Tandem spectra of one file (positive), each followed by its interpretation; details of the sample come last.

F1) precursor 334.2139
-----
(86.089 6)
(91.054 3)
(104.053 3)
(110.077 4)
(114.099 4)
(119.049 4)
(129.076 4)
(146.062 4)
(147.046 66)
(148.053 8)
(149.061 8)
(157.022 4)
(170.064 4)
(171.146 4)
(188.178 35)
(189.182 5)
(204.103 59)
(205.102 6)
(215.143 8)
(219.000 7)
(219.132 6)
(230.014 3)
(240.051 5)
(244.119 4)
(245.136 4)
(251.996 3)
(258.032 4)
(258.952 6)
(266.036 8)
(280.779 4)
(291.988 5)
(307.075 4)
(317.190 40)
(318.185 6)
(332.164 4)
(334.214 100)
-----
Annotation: Ion C18H28N3O3+, likely [M+H]+ of C18H27N3O3; structure open. Estimated probability 0.95. RT = 129 s.
Peak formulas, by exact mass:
m/z 91.054 C7H7+
m/z 119.049 C8H7O+
m/z 146.062 C9H8NO+
m/z 147.046 C9H7O2+
m/z 149.061 C9H9O2+
m/z 188.178 C9H22N3O+
m/z 204.103 C12H14NO2+
m/z 205.102 C16H13+
m/z 215.143 C15H19O+
m/z 317.190 C18H25N2O3+
m/z 318.185 C17H24N3O3+
m/z 334.214 precursor
Chance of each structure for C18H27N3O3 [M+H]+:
CC(=O)NCCCNCCCCNC(=O)C=Cc1ccc(O)cc1 (in silico), p=0.13
not listed, p=0.87

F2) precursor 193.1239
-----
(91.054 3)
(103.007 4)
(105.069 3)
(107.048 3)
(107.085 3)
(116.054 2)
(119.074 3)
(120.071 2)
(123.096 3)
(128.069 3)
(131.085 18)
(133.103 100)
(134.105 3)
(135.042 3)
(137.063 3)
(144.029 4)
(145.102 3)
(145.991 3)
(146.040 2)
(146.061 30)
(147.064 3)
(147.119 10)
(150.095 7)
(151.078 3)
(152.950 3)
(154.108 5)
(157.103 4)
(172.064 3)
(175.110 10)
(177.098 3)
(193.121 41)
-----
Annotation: Ion formula C12H17O2+; adduct and structure open. Estimated probability 1.00. RT = 138 s.
Peak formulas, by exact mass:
m/z 131.085 C10H11+
m/z 133.103 C10H13+
m/z 147.119 C11H15+
Chance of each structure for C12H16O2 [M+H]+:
8-tricyclo[5.2.1.02,6]dec-4-enyl acetate, CC(=O)OC1CC2CC1C1C=CCC21, p=0.11
3a,4,5,5a,6,7,8,9b-octahydro-3H-benzo[g][1]benzofuran-2-one, O=C1CC2CCC3CCCC=C3C2O1, p=0.06
not listed, p=0.83

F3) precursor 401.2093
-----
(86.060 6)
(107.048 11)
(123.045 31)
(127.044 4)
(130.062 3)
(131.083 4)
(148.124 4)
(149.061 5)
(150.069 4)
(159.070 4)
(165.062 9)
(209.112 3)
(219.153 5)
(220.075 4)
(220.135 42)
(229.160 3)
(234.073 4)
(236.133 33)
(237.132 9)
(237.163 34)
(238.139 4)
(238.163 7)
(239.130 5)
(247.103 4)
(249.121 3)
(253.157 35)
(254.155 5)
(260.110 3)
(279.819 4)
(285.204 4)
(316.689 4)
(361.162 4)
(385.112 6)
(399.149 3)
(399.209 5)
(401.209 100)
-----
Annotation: Ion C22H29N2O5+, likely [M+H]+ of C22H28N2O5; structure open. Class: Phenols. Estimated probability 0.93. RT = 165 s.
Peak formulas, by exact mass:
m/z 86.060 C4H8NO+
m/z 123.045 C7H7O2+
m/z 131.083 C5H11N2O2+
m/z 149.061 C9H9O2+
m/z 219.153 C13H19N2O+
m/z 220.135 C13H18NO2+
m/z 229.160 C16H21O+
m/z 238.163 C17H20N+
m/z 239.130 C13H19O4+
m/z 253.157 C13H21N2O3+
m/z 254.155 C17H20NO+
m/z 401.209 precursor
Chance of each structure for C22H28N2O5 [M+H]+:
O=C(CCc1ccc(O)cc1)NCCCCNC(=O)CCc1ccc(O)c(O)c1 (in silico), p=0.22
not listed, p=0.78

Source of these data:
Organism: Homo sapiens
Acquired on: impact
Preparation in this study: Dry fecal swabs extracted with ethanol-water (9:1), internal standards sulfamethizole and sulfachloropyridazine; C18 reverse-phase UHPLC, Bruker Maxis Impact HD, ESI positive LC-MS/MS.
Run details: clinical group: healthy; extract: ethanol-water (9:1); method: C18 reverse phase, ESI positive, Maxis Impact HD; time: day 2; material: feces
Dataset: Malawi Legume Study
Tags: Stool, metabolomics
